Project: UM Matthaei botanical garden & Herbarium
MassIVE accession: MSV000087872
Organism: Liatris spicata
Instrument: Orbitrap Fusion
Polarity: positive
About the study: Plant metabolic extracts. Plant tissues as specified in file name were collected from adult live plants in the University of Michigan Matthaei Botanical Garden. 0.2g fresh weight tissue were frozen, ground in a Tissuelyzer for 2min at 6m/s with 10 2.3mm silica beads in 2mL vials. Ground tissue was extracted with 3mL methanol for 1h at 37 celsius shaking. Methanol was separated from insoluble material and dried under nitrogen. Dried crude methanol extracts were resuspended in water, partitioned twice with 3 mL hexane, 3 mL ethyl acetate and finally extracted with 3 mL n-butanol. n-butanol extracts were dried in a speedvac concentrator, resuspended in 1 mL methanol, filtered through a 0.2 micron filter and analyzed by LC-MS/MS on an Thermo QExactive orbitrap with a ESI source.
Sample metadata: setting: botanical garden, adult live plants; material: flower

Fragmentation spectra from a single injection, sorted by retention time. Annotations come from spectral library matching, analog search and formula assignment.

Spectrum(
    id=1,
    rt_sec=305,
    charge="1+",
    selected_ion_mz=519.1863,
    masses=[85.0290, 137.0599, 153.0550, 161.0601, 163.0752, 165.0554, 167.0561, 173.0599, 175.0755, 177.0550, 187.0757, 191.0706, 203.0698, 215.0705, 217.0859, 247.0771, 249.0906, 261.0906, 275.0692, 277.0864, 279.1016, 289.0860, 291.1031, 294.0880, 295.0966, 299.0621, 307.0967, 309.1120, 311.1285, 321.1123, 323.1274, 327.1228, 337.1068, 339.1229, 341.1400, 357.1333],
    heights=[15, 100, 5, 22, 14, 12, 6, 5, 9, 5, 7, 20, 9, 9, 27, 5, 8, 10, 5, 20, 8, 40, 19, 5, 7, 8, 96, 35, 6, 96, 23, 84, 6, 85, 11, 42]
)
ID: Ion formula C26H31O11+; adduct and structure open. Estimated probability 0.98.
Assigned peaks: 85.0290 C4H5O2+; 137.0599 C8H9O2+; 153.0550 C8H9O3+; 161.0601 C10H9O2+; 163.0752 C10H11O2+; 165.0554 C9H9O3+; 167.0561 C5H11O6+; 173.0599 C11H9O2+; 175.0755 C11H11O2+; 177.0550 C10H9O3+; 187.0757 C12H11O2+; 191.0706 C11H11O3+; 203.0698 C12H11O3+; 215.0705 C13H11O3+; 217.0859 C13H13O3+; 249.0906 C17H13O2+; 261.0906 C18H13O2+; 275.0692 C18H11O3+; 277.0864 C18H13O3+; 279.1016 C18H15O3+; 291.1031 C19H15O3+; 295.0966 C18H15O4+; 299.0621 C9H15O11+; 307.0967 C19H15O4+; 309.1120 C19H17O4+; 311.1285 C19H19O4+; 321.1123 C20H17O4+ (loss of C6H14O7); 323.1274 C20H19O4+ (loss of C6H12O7); 327.1228 C19H19O5+ (loss of C7H12O6); 337.1068 C20H17O5+ (loss of C6H14O6); 339.1229 C20H19O5+ (loss of C6H12O6); 341.1400 C20H21O5+ (loss of C6H10O6); 357.1333 C20H21O6+ (loss of C6H10O5)

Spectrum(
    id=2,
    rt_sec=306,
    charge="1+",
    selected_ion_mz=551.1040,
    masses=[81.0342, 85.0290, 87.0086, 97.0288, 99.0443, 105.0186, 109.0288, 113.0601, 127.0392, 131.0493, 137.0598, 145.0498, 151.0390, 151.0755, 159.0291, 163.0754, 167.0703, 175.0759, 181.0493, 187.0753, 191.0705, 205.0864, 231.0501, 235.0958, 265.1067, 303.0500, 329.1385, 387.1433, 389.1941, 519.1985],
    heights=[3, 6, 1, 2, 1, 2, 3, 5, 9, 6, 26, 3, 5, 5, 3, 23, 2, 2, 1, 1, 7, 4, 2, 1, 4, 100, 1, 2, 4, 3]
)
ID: Level 3: C24H22O15 | [M+H]+ | Quercetin 3-O-malonylglucoside or isomer | O=C(O)CC(=O)OCC1OC(Oc2c(-c3ccc(O)c(O)c3)oc3cc(O)cc(O)c3c2=O)C(O)C(O)C1O. (Flavonoids).
Assigned peaks: 85.0290 C4H5O2+; 97.0288 C5H5O2+; 99.0443 C5H7O2+; 105.0186 C3H5O4+; 109.0288 C6H5O2+; 127.0392 C6H7O3+; 145.0498 C6H9O4+; 159.0291 C6H7O5+; 231.0501 C9H11O7+; 303.0500 C15H11O7+

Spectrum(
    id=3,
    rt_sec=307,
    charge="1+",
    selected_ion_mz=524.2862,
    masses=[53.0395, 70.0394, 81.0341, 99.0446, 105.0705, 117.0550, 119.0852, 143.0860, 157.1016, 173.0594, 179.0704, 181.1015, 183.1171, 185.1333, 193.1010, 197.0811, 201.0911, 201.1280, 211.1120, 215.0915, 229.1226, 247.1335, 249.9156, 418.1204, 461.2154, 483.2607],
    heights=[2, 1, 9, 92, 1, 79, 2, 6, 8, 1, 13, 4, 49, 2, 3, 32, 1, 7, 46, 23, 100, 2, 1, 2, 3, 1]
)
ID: C27H42NO9+; most likely C27H38O9 as [M+NH4]+. No structure assigned. Class: Prenol lipids. Estimated probability 0.98.
Assigned peaks: 81.0341 C5H5O+; 99.0446 C5H7O2+; 117.0550 C5H9O3+; 143.0860 C11H11+; 157.1016 C12H13+; 179.0704 C10H11O3+; 183.1171 C14H15+; 197.0811 C10H13O4+; 201.1280 C14H17O+; 211.1120 C15H15O+; 215.0915 C10H15O5+; 229.1226 C15H17O2+

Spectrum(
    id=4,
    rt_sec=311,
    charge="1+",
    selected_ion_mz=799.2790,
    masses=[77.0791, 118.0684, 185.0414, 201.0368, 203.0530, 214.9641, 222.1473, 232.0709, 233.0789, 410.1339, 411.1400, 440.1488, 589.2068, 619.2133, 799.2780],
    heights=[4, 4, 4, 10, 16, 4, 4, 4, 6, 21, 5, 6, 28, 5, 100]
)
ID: C38H48NaO17+; most likely C38H48O17 as [M+Na]+. No structure assigned. Estimated probability 0.92.
Assigned peaks: 185.0414 C6H10NaO5+; 201.0368 C6H10NaO6+; 203.0530 C6H12NaO6+; 214.9641 CH4NaO11+; 232.0709 C11H13NaO4+•; 233.0789 C11H14NaO4+; 410.1339 C21H23NaO7+•; 589.2068 C31H34NaO10+; 619.2133 C32H36NaO11+ (loss of C6H12O6); 799.2780 C38H48NaO17+ (precursor)

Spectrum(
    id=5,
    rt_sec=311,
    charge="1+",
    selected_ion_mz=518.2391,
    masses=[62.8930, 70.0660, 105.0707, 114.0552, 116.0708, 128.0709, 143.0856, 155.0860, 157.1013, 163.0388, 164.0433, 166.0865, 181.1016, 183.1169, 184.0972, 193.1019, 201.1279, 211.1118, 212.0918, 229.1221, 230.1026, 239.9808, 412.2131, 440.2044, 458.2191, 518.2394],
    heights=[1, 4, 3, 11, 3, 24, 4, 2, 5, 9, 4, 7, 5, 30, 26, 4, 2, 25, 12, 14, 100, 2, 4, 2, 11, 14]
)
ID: Ion formula C27H36NO9+; adduct and structure open. Class: Prenol lipids. Estimated probability 0.94.
Assigned peaks: 114.0552 C5H8NO2+; 128.0709 C6H10NO2+; 157.1013 C12H13+; 163.0388 C9H7O3+; 166.0865 C9H12NO2+; 181.1016 C14H13+; 183.1169 C14H15+; 184.0972 C9H14NO3+; 211.1118 C15H15O+; 212.0918 C10H14NO4+; 229.1221 C15H17O2+; 230.1026 C10H16NO5+; 458.2191 C25H32NO7+ (loss of C2H4O2); 518.2394 C27H36NO9+ (precursor)

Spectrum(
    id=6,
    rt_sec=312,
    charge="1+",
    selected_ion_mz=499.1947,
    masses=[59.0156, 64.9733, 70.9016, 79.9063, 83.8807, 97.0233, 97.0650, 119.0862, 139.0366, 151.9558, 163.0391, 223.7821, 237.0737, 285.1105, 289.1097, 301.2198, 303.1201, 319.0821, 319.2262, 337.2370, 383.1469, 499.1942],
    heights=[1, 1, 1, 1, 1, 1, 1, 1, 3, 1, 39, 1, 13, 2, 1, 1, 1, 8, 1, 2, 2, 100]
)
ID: C25H32NaO9+; most likely C25H32O9 as [M+Na]+. No structure assigned. Class: Prenol lipids. Estimated probability 0.94.
Assigned peaks: 139.0366 C5H8NaO3+; 163.0391 C9H7O3+; 237.0737 C10H14NaO5+; 285.1105 C15H18NaO4+; 319.0821 C16H15O7+ (loss of C9H17NaO2); 383.1469 C20H24NaO6+ (loss of C5H8O3); 499.1942 C25H32NaO9+ (precursor)

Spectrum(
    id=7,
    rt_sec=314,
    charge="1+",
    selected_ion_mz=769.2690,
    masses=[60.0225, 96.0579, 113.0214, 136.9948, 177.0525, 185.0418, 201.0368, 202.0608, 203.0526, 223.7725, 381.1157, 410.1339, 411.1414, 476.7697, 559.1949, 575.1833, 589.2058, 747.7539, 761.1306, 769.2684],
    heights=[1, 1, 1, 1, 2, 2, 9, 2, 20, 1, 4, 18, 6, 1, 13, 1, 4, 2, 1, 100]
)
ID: C37H46NaO16+; most likely C37H46O16 as [M+Na]+. No structure assigned. Estimated probability 0.93.
Assigned peaks: 113.0214 C3H6NaO3+; 177.0525 C8H10NaO3+; 185.0418 C6H10NaO5+; 201.0368 C6H10NaO6+; 202.0608 C10H11NaO3+•; 203.0526 C6H12NaO6+; 381.1157 C16H22NaO9+; 410.1339 C21H23NaO7+•; 411.1414 C21H24NaO7+; 559.1949 C30H32NaO9+; 589.2058 C31H34NaO10+ (loss of C6H12O6); 769.2684 C37H46NaO16+ (precursor)

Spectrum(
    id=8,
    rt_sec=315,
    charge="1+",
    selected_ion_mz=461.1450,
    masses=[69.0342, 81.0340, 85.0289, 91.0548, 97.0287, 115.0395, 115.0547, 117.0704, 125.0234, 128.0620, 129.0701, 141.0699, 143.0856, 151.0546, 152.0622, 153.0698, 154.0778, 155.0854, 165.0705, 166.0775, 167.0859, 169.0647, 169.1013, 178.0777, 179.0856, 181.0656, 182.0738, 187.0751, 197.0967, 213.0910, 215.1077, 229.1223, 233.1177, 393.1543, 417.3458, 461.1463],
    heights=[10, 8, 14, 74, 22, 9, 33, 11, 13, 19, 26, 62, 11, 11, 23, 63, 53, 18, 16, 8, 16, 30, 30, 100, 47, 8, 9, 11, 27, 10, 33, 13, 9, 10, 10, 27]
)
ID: Best formula C23H24O10 as [M+H]+; not identified further.
Assigned peaks: 69.0342 C4H5O+; 81.0340 C5H5O+; 85.0289 C4H5O2+; 91.0548 C7H7+; 97.0287 C5H5O2+; 115.0395 C5H7O3+; 115.0547 C9H7+; 117.0704 C9H9+; 125.0234 C6H5O3+; 128.0620 C10H8+•; 129.0701 C10H9+; 141.0699 C11H9+; 143.0856 C11H11+; 151.0546 C12H7+; 152.0622 C12H8+•; 153.0698 C12H9+; 154.0778 C12H10+•; 155.0854 C12H11+; 165.0705 C13H9+; 167.0859 C13H11+; 169.0647 C12H9O+; 169.1013 C13H13+; 178.0777 C14H10+•; 179.0856 C14H11+; 181.0656 C13H9O+; 187.0751 C12H11O2+; 197.0967 C14H13O+; 213.0910 C14H13O2+; 215.1077 C14H15O2+; 229.1223 C15H17O2+; 233.1177 C14H17O3+; 461.1463 C23H25O10+ (precursor)
